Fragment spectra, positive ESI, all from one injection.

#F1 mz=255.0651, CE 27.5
67.0187 (2.3) [C4H3O+ loss of C11H8O3] 68.9978 (1.4) [C3HO2+ loss of C12H10O2] 103.0546 (3.0) [C8H7+ loss of C7H4O4] 105.0338 (1.2) [C7H5O+ loss of C8H6O3] 129.0336 (1.2) [C9H5O+ loss of C6H6O3] 147.0441 (1.2) [C9H7O2+ loss of C6H4O2] 153.0182 (8.7) [C7H5O4+ loss of C8H6] 187.0753 (0.5) 209.0596 (1.0) [C14H9O2+ loss of CH2O2] 255.0650 (100.0) [precursor]
Assignment: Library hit: Chrysin; C15H10O4; [M+H]+; c1(=O)cc(-c2ccccc2)oc2cc(O)cc(O)c12. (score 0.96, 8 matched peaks).

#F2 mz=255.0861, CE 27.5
53.0394 (4.7) [C4H5+] 55.0186 (4.2) [C3H3O+] 55.0551 (12.9) [C4H7+] 57.0344 (4.9) [C3H5O+ loss of C9H10O5] 67.0550 (6.4) [C5H7+ loss of C7H8O6] 69.0343 (31.0) [C4H5O+ loss of C8H10O5] 71.0498 (5.0) [C4H7O+ loss of C8H8O5] 79.0549 (4.1) [C6H7+ loss of C6H8O6] 81.0342 (21.5) [C5H5O+ loss of C7H10O5] 83.0498 (100.0) [C5H7O+ loss of C7H8O5] 85.0290 (18.1) [C4H5O2+ loss of C8H10O4] 95.0495 (6.8) [C6H7O+ loss of C6H8O5] 97.0289 (24.6) [C5H5O2+ loss of C7H10O4] 98.9846 (15.0) 99.0446 (13.2) [C5H7O2+ loss of C7H8O4] 109.0288 (9.3) [C6H5O2+ loss of C6H10O4] 111.0444 (47.3) [C6H7O2+ loss of C6H8O4] 113.0238 (4.6) [C5H5O3+ loss of C7H10O3] 126.0110 (6.0) 127.0391 (15.7) [C6H7O3+ loss of C6H8O3] 129.0549 (4.3) [C6H9O3+ loss of C6H6O3] 255.0849 (10.4) [precursor]
Assignment: Ion formula C12H15O6+; adduct and structure open.

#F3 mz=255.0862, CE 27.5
53.0394 (6.4) [C4H5+] 55.0551 (16.7) [C4H7+] 57.0343 (5.7) [C3H5O+ loss of C9H10O5] 69.0343 (28.5) [C4H5O+ loss of C8H10O5] 71.0498 (4.5) [C4H7O+ loss of C8H8O5] 79.0549 (4.1) [C6H7+ loss of C6H8O6] 81.0342 (20.4) [C5H5O+ loss of C7H10O5] 83.0498 (100.0) [C5H7O+ loss of C7H8O5] 85.0291 (16.5) [C4H5O2+ loss of C8H10O4] 95.0497 (8.5) [C6H7O+ loss of C6H8O5] 97.0288 (21.5) [C5H5O2+ loss of C7H10O4] 98.9846 (16.5) 99.0445 (16.0) [C5H7O2+ loss of C7H8O4] 109.0288 (9.4) [C6H5O2+ loss of C6H10O4] 111.0443 (41.7) [C6H7O2+ loss of C6H8O4] 113.0237 (4.3) [C5H5O3+ loss of C7H10O3] 124.1122 (7.0) 126.0105 (4.6) 127.0392 (8.5) [C6H7O3+ loss of C6H8O3] 129.0546 (4.3) [C6H9O3+ loss of C6H6O3] 225.0760 (4.0) [C11H13O5+ loss of CH2O] 255.0852 (9.8) [precursor]
Assignment: Ion formula C12H15O6+; adduct and structure open.

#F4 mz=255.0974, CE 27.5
106.0290 (7.4) [C6H4NO+ loss of C5H11NO4] 123.0554 (100.0) [C6H7N2O+ loss of C5H8O4] 124.0395 (8.0)
Assignment: C11H15N2O5, seen as [M]+. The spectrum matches Nicotinamide riboside, NC(=O)c1ccc[n+](C2OC(CO)C(O)C2O)c1 (MSI level 2).

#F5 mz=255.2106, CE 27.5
67.0551 (6.7) [C5H7+ loss of C14H20] 81.0705 (10.8) [C6H9+ loss of C13H18] 93.0703 (9.0) [C7H9+ loss of C12H18] 95.0860 (13.4) [C7H11+ loss of C12H16] 105.0702 (13.8) [C8H9+ loss of C11H18] 107.0859 (8.7) [C8H11+ loss of C11H16] 109.1015 (8.1) [C8H13+ loss of C11H14] 119.0859 (17.0) [C9H11+ loss of C10H16] 131.0856 (8.8) [C10H11+ loss of C9H16] 133.1012 (10.1) [C10H13+ loss of C9H14] 143.0856 (11.5) [C11H11+ loss of C8H16] 145.1012 (17.0) [C11H13+ loss of C8H14] 147.1168 (8.9) [C11H15+ loss of C8H12] 157.1012 (16.9) [C12H13+ loss of C7H14] 159.1167 (14.0) [C12H15+ loss of C7H12] 161.1326 (7.2) [C12H17+ loss of C7H10] 171.1167 (15.0) [C13H15+ loss of C6H12] 173.1326 (8.3) [C13H17+ loss of C6H10] 185.1325 (16.3) [C14H17+ loss of C5H10] 199.1480 (18.5) [C15H19+ loss of C4H8] 213.1636 (9.9) [C16H21+ loss of C3H6] 255.2106 (100.0) [precursor]
Assignment: Ion formula C19H27+; adduct and structure open.

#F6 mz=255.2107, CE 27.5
67.0550 (8.4) [C5H7+ loss of C14H20] 81.0705 (13.5) [C6H9+ loss of C13H18] 93.0704 (10.7) [C7H9+ loss of C12H18] 95.0860 (12.9) [C7H11+ loss of C12H16] 105.0702 (17.4) [C8H9+ loss of C11H18] 107.0858 (12.7) [C8H11+ loss of C11H16] 109.1015 (9.6) [C8H13+ loss of C11H14] 119.0858 (12.9) [C9H11+ loss of C10H16] 131.0856 (10.1) [C10H11+ loss of C9H16] 133.1012 (8.8) [C10H13+ loss of C9H14] 143.0855 (13.3) [C11H11+ loss of C8H16] 145.1011 (17.8) [C11H13+ loss of C8H14] 147.1167 (10.4) [C11H15+ loss of C8H12] 157.1013 (20.7) [C12H13+ loss of C7H14] 159.1168 (18.6) [C12H15+ loss of C7H12] 161.1323 (6.8) [C12H17+ loss of C7H10] 171.1168 (15.0) [C13H15+ loss of C6H12] 173.1326 (9.9) [C13H17+ loss of C6H10] 185.1324 (14.5) [C14H17+ loss of C5H10] 199.1480 (19.4) [C15H19+ loss of C4H8] 213.1638 (10.4) [C16H21+ loss of C3H6] 255.2105 (100.0) [precursor]
Assignment: Ion formula C19H27+; adduct and structure open.

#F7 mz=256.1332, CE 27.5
60.0816 (4.1) 91.0548 (29.9) [C7H7+ benzyl/tropylium] 95.0496 (9.8) [C6H7O+ loss of C10H11NO] 105.0339 (100.0) [C7H5O+ benzoyl] 117.0701 (36.4) [C9H9+ loss of C7H9NO2] 134.0965 (15.7) [C9H12N+ loss of C7H6O2] 238.1224 (6.3) [C16H16NO+ loss of H2O] 256.1331 (9.7) [precursor]
Assignment: [M+H]+ of N-Benzoyl-L-phenylalaninol (C16H17NO2); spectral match. O=C(NC(CO)Cc1ccccc1)c1ccccc1. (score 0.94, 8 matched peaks).

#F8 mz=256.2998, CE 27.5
57.0707 (5.9) [C4H9+ loss of C13H29N] 58.0659 (1.5) [C3H8N+ loss of C14H30] 60.0816 (22.4) [C3H10N+ loss of C14H28] 71.0862 (2.4) [C5H11+ loss of C12H27N] 85.1018 (1.2) [C6H13+ loss of C11H25N] 256.2997 (100.0) [precursor]
Assignment: Trimethyltetradecylammonium, CCCCCCCCCCCCCC[N+](C)(C)C or a close isomer (C17H38N, [M]+). Class: Organonitrogen compounds.
Candidates for C17H38N [M]+, with the chance of each: Trimethyltetradecylammonium, CCCCCCCCCCCCCC[N+](C)(C)C 0.94; none of these 0.06

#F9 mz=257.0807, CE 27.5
67.0186 (4.9) [C4H3O+ loss of C11H10O3] 68.9978 (4.3) [C3HO2+ loss of C12H12O2] 103.0546 (17.1) [C8H7+ loss of C7H6O4] 131.0492 (35.8) [C9H7O+ loss of C6H6O3] 153.0182 (100.0) [C7H5O4+ loss of C8H8] 171.0288 (12.6) 257.0807 (83.3) [precursor]
Assignment: [M+H]+ of Pinocembrin (C15H12O4); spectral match. O=C1CC(c2ccccc2)Oc2cc(O)cc(O)c21.

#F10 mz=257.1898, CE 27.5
72.0815 (9.8) 81.0705 (11.1) [C6H9+ loss of C12H16O] 93.0704 (10.2) [C7H9+ loss of C11H16O] 95.0860 (13.2) [C7H11+ loss of C11H14O] 105.0702 (15.8) [C8H9+ loss of C10H16O] 107.0857 (13.9) [C8H11+ loss of C10H14O] 109.1016 (9.6) [C8H13+ loss of C10H12O] 119.0856 (17.4) [C9H11+ loss of C9H14O] 121.1014 (32.5) [C9H13+ loss of C9H12O] 131.0855 (14.1) [C10H11+ loss of C8H14O] 133.1011 (10.1) [C10H13+ loss of C8H12O] 143.0853 (12.7) [C11H11+ loss of C7H14O] 145.1010 (22.0) [C11H13+ loss of C7H12O] 157.1012 (18.6) [C12H13+ loss of C6H12O] 159.1169 (21.3) [C12H15+ loss of C6H10O] 171.1169 (11.4) [C13H15+ loss of C5H10O] 173.1324 (24.2) [C13H17+ loss of C5H8O] 183.1165 (13.2) [C14H15+ loss of C4H10O] 199.1481 (25.7) [C15H19+ loss of C3H6O] 213.1636 (11.3) [C16H21+ loss of C2H4O] 239.1794 (15.5) [C18H23+ loss of H2O] 257.1898 (100.0) [precursor]
Assignment: Ion formula C18H25O+; adduct and structure open.

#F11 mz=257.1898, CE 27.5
72.0815 (9.8) 81.0705 (11.1) [C6H9+ loss of C12H16O] 93.0704 (10.2) [C7H9+ loss of C11H16O] 95.0860 (13.2) [C7H11+ loss of C11H14O] 105.0702 (15.8) [C8H9+ loss of C10H16O] 107.0857 (13.9) [C8H11+ loss of C10H14O] 109.1016 (9.6) [C8H13+ loss of C10H12O] 119.0856 (17.4) [C9H11+ loss of C9H14O] 121.1014 (32.5) [C9H13+ loss of C9H12O] 131.0855 (14.1) [C10H11+ loss of C8H14O] 133.1011 (10.1) [C10H13+ loss of C8H12O] 143.0853 (12.7) [C11H11+ loss of C7H14O] 145.1010 (22.0) [C11H13+ loss of C7H12O] 157.1012 (18.6) [C12H13+ loss of C6H12O] 159.1169 (21.3) [C12H15+ loss of C6H10O] 171.1169 (11.4) [C13H15+ loss of C5H10O] 173.1324 (24.2) [C13H17+ loss of C5H8O] 183.1165 (13.2) [C14H15+ loss of C4H10O] 199.1481 (25.7) [C15H19+ loss of C3H6O] 213.1636 (11.3) [C16H21+ loss of C2H4O] 239.1794 (15.5) [C18H23+ loss of H2O] 257.1898 (100.0) [precursor]
Assignment: Ion formula C18H25O+; adduct and structure open. Class: Prenol lipids.

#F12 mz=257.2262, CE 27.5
67.0550 (14.4) [C5H7+ loss of C14H22] 81.0705 (26.8) [C6H9+ loss of C13H20] 93.0704 (19.2) [C7H9+ loss of C12H20] 95.0860 (35.1) [C7H11+ loss of C12H18] 105.0702 (25.1) [C8H9+ loss of C11H20] 107.0858 (24.5) [C8H11+ loss of C11H18] 109.1014 (21.9) [C8H13+ loss of C11H16] 119.0857 (23.3) [C9H11+ loss of C10H18] 121.0286 (13.4) 121.1013 (16.3) [C9H13+ loss of C10H16] 131.0856 (11.6) [C10H11+ loss of C9H18] 133.1011 (18.1) [C10H13+ loss of C9H16] 135.1168 (12.2) [C10H15+ loss of C9H14] 145.1011 (18.3) [C11H13+ loss of C8H16] 147.1167 (17.6) [C11H15+ loss of C8H14] 149.1323 (14.2) [C11H17+ loss of C8H12] 159.1167 (17.0) [C12H15+ loss of C7H14] 161.1324 (20.7) [C12H17+ loss of C7H12] 173.1324 (13.4) [C13H17+ loss of C6H12] 187.1480 (13.4) [C14H19+ loss of C5H10] 201.1637 (17.2) [C15H21+ loss of C4H8] 257.2262 (100.0) [precursor]
Assignment: Ion formula C19H29+; adduct and structure open.

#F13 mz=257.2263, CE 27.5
67.0550 (11.9) [C5H7+ loss of C14H22] 69.0707 (13.0) [C5H9+ loss of C14H20] 81.0705 (24.5) [C6H9+ loss of C13H20] 93.0703 (17.3) [C7H9+ loss of C12H20] 95.0860 (32.5) [C7H11+ loss of C12H18] 105.0702 (23.9) [C8H9+ loss of C11H20] 107.0858 (21.3) [C8H11+ loss of C11H18] 109.1015 (19.2) [C8H13+ loss of C11H16] 119.0857 (22.1) [C9H11+ loss of C10H18] 121.1013 (13.5) [C9H13+ loss of C10H16] 131.0856 (10.5) [C10H11+ loss of C9H18] 133.1012 (17.7) [C10H13+ loss of C9H16] 135.1170 (10.3) [C10H15+ loss of C9H14] 145.1012 (17.3) [C11H13+ loss of C8H16] 147.1168 (17.1) [C11H15+ loss of C8H14] 149.1325 (13.3) [C11H17+ loss of C8H12] 159.1168 (16.2) [C12H15+ loss of C7H14] 161.1324 (17.3) [C12H17+ loss of C7H12] 173.1325 (11.5) [C13H17+ loss of C6H12] 187.1480 (16.4) [C14H19+ loss of C5H10] 201.1638 (19.6) [C15H21+ loss of C4H8] 257.2262 (100.0) [precursor]
Assignment: Ion formula C19H29+; adduct and structure open.

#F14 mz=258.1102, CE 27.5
60.0816 (9.9) [C3H10N+ loss of C5H11O6P] 86.0970 (19.8) [C5H12N+ loss of C3H9O6P] 104.1074 (100.0) [C5H14NO+ loss of C3H7O5P] 124.9999 (24.9) [C2H6O4P+ loss of C6H15NO2] 184.0733 (9.8) [C5H15NO4P+ loss of C3H6O2] 258.1100 (15.9) [precursor]
Assignment: Putatively Glycero-3-phosphocholine (C8H20NO6P, [M+H]+): C[N+](C)(C)CCOP(=O)([O-])OCC(O)CO.

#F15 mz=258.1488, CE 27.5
70.0659 (49.8) [C4H8N+ loss of C12H12O2] 79.0549 (13.7) [C6H7+ loss of C10H13NO2] 107.0495 (14.8) [C7H7O+ loss of C9H13NO] 134.0965 (40.9) [C9H12N+ loss of C7H8O2] 152.1070 (100.0) [C9H14NO+ loss of C7H6O] 258.1488 (51.4) [precursor]
Assignment: Ion formula C16H20NO2+; adduct and structure open.

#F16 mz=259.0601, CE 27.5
68.9979 (19.8) [C3HO2+ loss of C11H10O3] 107.0496 (6.4) [C7H7O+ loss of C7H4O4] 109.0287 (13.0) [C6H5O2+ loss of C8H6O3] 111.0080 (5.9) [C5H3O3+ loss of C9H8O2] 121.0288 (5.0) [C7H5O2+ loss of C7H6O3] 121.0650 (18.3) 129.0700 (4.4) [C10H9+ loss of C4H2O5] 133.0649 (4.0) 137.0233 (11.4) [C7H5O3+ loss of C7H6O2] 139.0026 (47.4) 145.0647 (4.3) [C10H9O+ loss of C4H2O4] 147.0440 (11.0) [C9H7O2+ loss of C5H4O3] 157.0132 (14.5) [C6H5O5+ loss of C8H6] 157.0649 (30.9) [C11H9O+ loss of C3H2O4] 165.0184 (58.0) [C8H5O4+ loss of C6H6O] 171.0438 (4.3) [C11H7O2+ loss of C3H4O3] 185.0598 (28.3) [C12H9O2+ loss of C2H2O3] 213.0546 (20.2) [C13H9O3+ loss of CH2O2] 231.0652 (79.4) [C13H11O4+ loss of CO] 241.0495 (100.0) [C14H9O4+ loss of H2O] 259.0602 (68.5) [precursor]
Assignment: C14H11O5+; most likely C14H10O5 as [M+H]+. No structure assigned.

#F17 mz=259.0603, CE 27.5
68.9979 (6.8) [C3HO2+ loss of C11H10O3] 103.0546 (27.0) [C8H7+ loss of C6H4O5] 131.0492 (100.0) [C9H7O+ loss of C5H4O4] 199.0390 (7.8) [C12H7O3+ loss of C2H4O2] 217.0495 (7.1) [C12H9O4+ loss of C2H2O] 241.0495 (12.5) [C14H9O4+ loss of H2O] 259.0599 (5.0) [precursor]
Assignment: C14H11O5+; most likely C14H10O5 as [M+H]+. No structure assigned.
Candidates for C14H10O5 [M+H]+, with the chance of each: O=C1CC(=O)C(C(=O)C=Cc2ccccc2)=C(O)O1 (in silico) 0.17; none of these 0.83

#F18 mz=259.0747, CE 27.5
55.0186 (12.2) [C3H3O+] 74.0243 (15.9) [C2H4NO2+ loss of C8H11NO2S] 75.0270 (28.8) [C3H7S+ loss of C7H8N2O4] 84.0449 (13.1) [C4H6NO+ loss of C6H9NO3S] 101.0057 (5.9) [C4H5OS+ loss of C6H10N2O3] 111.0554 (5.1) [C5H7N2O+ loss of C5H8O3S] 112.0396 (14.8) [C5H6NO2+ loss of C5H9NO2S] 130.0499 (54.0) [C5H8NO3+ loss of C5H7NOS] 142.0498 (4.7) [C6H8NO3+ loss of C4H7NOS] 148.0428 (4.9) [C5H10NO2S+ loss of C5H5NO2] 156.0476 (8.4) [C7H10NOS+ loss of C3H5NO3] 176.0374 (100.0) [C6H10NO3S+ loss of C4H5NO] 184.0424 (4.5) [C8H10NO2S+ loss of C2H5NO2] 241.1543 (4.0) 259.0741 (4.0) [precursor]
Assignment: Ion formula C10H15N2O4S+; adduct and structure open.

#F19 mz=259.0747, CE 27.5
55.0187 (13.4) [C3H3O+] 74.0244 (15.9) [C2H4NO2+ loss of C8H11NO2S] 75.0270 (31.2) [C3H7S+ loss of C7H8N2O4] 84.0450 (13.8) [C4H6NO+ loss of C6H9NO3S] 90.0378 (4.7) [C3H8NS+ loss of C7H7NO4] 101.0058 (4.8) [C4H5OS+ loss of C6H10N2O3] 112.0396 (16.0) [C5H6NO2+ loss of C5H9NO2S] 130.0499 (51.7) [C5H8NO3+ loss of C5H7NOS] 142.0497 (4.1) [C6H8NO3+ loss of C4H7NOS] 148.0427 (4.3) [C5H10NO2S+ loss of C5H5NO2] 156.0475 (7.9) [C7H10NOS+ loss of C3H5NO3] 176.0375 (100.0) [C6H10NO3S+ loss of C4H5NO] 259.0750 (4.7) [precursor]
Assignment: Ion formula C10H15N2O4S+; adduct and structure open.

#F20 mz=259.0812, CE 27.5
69.0343 (84.5) [C4H5O+ loss of C7H10O6] 81.0341 (11.7) [C5H5O+ loss of C6H10O6] 85.0290 (15.4) [C4H5O2+ loss of C7H10O5] 97.0289 (100.0) [C5H5O2+ loss of C6H10O5] 99.0447 (6.4) [C5H7O2+ loss of C6H8O5] 109.0286 (7.1) [C6H5O2+ loss of C5H10O5] 127.0391 (15.7) [C6H7O3+ loss of C5H8O4]
Assignment: Ion formula C11H15O7+; adduct and structure open.

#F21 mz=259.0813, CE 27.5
53.0395 (4.8) [C4H5+] 57.0344 (23.0) [C3H5O+] 69.0343 (100.0) [C4H5O+ loss of C7H10O6] 71.0499 (5.0) [C4H7O+ loss of C7H8O6] 81.0342 (28.2) [C5H5O+ loss of C6H10O6] 83.0499 (5.1) [C5H7O+ loss of C6H8O6] 85.0291 (45.6) [C4H5O2+ loss of C7H10O5] 87.0447 (25.6) [C4H7O2+ loss of C7H8O5] 91.0547 (8.0) [C7H7+ loss of C4H8O7] 97.0289 (88.5) [C5H5O2+ loss of C6H10O5] 99.0445 (19.4) [C5H7O2+ loss of C6H8O5] 109.0286 (5.0) [C6H5O2+ loss of C5H10O5] 115.0394 (32.7) [C5H7O3+ loss of C6H8O4] 121.0651 (5.1) [C8H9O+ loss of C3H6O6] 123.0444 (10.6) [C7H7O2+ loss of C4H8O5] 127.0392 (8.4) [C6H7O3+ loss of C5H8O4] 133.0499 (12.5) [C5H9O4+ loss of C6H6O3] 145.0498 (6.8) [C6H9O4+ loss of C5H6O3] 147.0439 (7.8) [C9H7O2+ loss of C2H8O5] 151.0397 (5.7) [C8H7O3+ loss of C3H8O4] 169.0503 (8.0) [C8H9O4+ loss of C3H6O3] 259.0796 (20.0) [precursor]
Assignment: Ion formula C11H15O7+; adduct and structure open.

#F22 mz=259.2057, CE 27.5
69.0707 (15.1) [C5H9+ loss of C13H18O] 71.0499 (11.2) [C4H7O+ loss of C14H20] 85.0654 (17.4) [C5H9O+ loss of C13H18] 95.0860 (10.5) [C7H11+ loss of C11H16O] 107.0857 (10.9) [C8H11+ loss of C10H16O] 119.0858 (25.8) [C9H11+ loss of C9H16O] 121.1011 (8.1) [C9H13+ loss of C9H14O] 123.1169 (19.5) [C9H15+ loss of C9H12O] 133.1011 (16.3) [C10H13+ loss of C8H14O] 135.0805 (8.5) [C9H11O+ loss of C9H16] 145.1010 (17.6) [C11H13+ loss of C7H14O] 147.1165 (9.2) [C11H15+ loss of C7H12O] 157.1012 (8.1) [C12H13+ loss of C6H14O] 159.1168 (21.7) [C12H15+ loss of C6H12O] 161.1325 (16.8) [C12H17+ loss of C6H10O] 171.1168 (13.2) [C13H15+ loss of C5H12O] 175.1481 (73.8) [C13H19+ loss of C5H8O] 185.1323 (14.0) [C14H17+ loss of C4H10O] 201.1638 (22.4) [C15H21+ loss of C3H6O] 203.1428 (8.2) [C14H19O+ loss of C4H8] 241.1950 (15.5) [C18H25+ loss of H2O] 259.2055 (100.0) [precursor]
Assignment: Ion formula C18H27O+; adduct and structure open.

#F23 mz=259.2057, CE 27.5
67.0550 (21.7) [C5H7+ loss of C13H20O] 71.0863 (14.2) [C5H11+ loss of C13H16O] 79.0549 (17.5) [C6H7+ loss of C12H20O] 81.0705 (22.9) [C6H9+ loss of C12H18O] 91.0548 (32.9) [C7H7+ loss of C11H20O] 95.0860 (17.1) [C7H11+ loss of C11H16O] 105.0703 (72.4) [C8H9+ loss of C10H18O] 117.0702 (27.7) [C9H9+ loss of C9H18O] 119.0858 (19.2) [C9H11+ loss of C9H16O] 129.0700 (18.4) [C10H9+ loss of C8H18O] 131.0856 (21.6) [C10H11+ loss of C8H16O] 133.1013 (17.0) [C10H13+ loss of C8H14O] 143.0856 (32.4) [C11H11+ loss of C7H16O] 145.1012 (32.7) [C11H13+ loss of C7H14O] 147.1167 (32.6) [C11H15+ loss of C7H12O] 161.1324 (34.4) [C12H17+ loss of C6H10O] 171.1166 (16.7) [C13H15+ loss of C5H12O] 173.1326 (19.0) [C13H17+ loss of C5H10O] 185.1325 (18.8) [C14H17+ loss of C4H10O] 199.1478 (14.3) [C15H19+ loss of C3H8O] 241.1949 (35.4) [C18H25+ loss of H2O] 259.2057 (100.0) [precursor]
Assignment: Ion formula C18H27O+; adduct and structure open.

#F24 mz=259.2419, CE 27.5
55.0551 (16.0) [C4H7+] 67.0550 (17.6) [C5H7+ loss of C14H24] 69.0706 (29.1) [C5H9+ loss of C14H22] 81.0705 (46.6) [C6H9+ loss of C13H22] 93.0704 (29.1) [C7H9+ loss of C12H22] 95.0860 (57.5) [C7H11+ loss of C12H20] 105.0702 (19.5) [C8H9+ loss of C11H22] 107.0859 (40.2) [C8H11+ loss of C11H20] 109.1014 (38.7) [C8H13+ loss of C11H18] 119.0857 (20.8) [C9H11+ loss of C10H20] 121.1013 (33.2) [C9H13+ loss of C10H18] 123.1169 (23.9) [C9H15+ loss of C10H16] 129.0182 (18.2) 135.1169 (28.2) [C10H15+ loss of C9H16] 147.1168 (15.1) [C11H15+ loss of C8H16] 149.1324 (33.4) [C11H17+ loss of C8H14] 161.1324 (16.6) [C12H17+ loss of C7H14] 163.1481 (29.4) [C12H19+ loss of C7H12] 175.1479 (17.7) [C13H19+ loss of C6H12] 189.1637 (18.6) [C14H21+ loss of C5H10] 203.1793 (20.8) [C15H23+ loss of C4H8] 259.2419 (100.0) [precursor]
Assignment: Ion formula C19H31+; adduct and structure open.

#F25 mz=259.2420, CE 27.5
55.0551 (19.1) [C4H7+] 67.0550 (24.1) [C5H7+ loss of C14H24] 69.0706 (34.4) [C5H9+ loss of C14H22] 81.0705 (56.1) [C6H9+ loss of C13H22] 93.0704 (34.9) [C7H9+ loss of C12H22] 95.0860 (64.5) [C7H11+ loss of C12H20] 105.0703 (25.0) [C8H9+ loss of C11H22] 107.0858 (48.8) [C8H11+ loss of C11H20] 109.1015 (45.5) [C8H13+ loss of C11H18] 119.0857 (25.3) [C9H11+ loss of C10H20] 121.1013 (40.4) [C9H13+ loss of C10H18] 123.1170 (24.3) [C9H15+ loss of C10H16] 133.1012 (17.0) [C10H13+ loss of C9H18] 135.1168 (32.4) [C10H15+ loss of C9H16] 147.1167 (20.7) [C11H15+ loss of C8H16] 149.1324 (39.2) [C11H17+ loss of C8H14] 161.1324 (20.3) [C12H17+ loss of C7H14] 163.1480 (31.7) [C12H19+ loss of C7H12] 175.1481 (25.2) [C13H19+ loss of C6H12] 189.1637 (21.5) [C14H21+ loss of C5H10] 203.1794 (21.3) [C15H23+ loss of C4H8] 259.2419 (100.0) [precursor]
Assignment: Ion formula C19H31+; adduct and structure open.

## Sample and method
Organism listed for the study: Scutellaria barbata
Acquired on: Q Exactive
Project: Reference metabolome of Scutellaria barbata, several tissues, redundant spectra removed
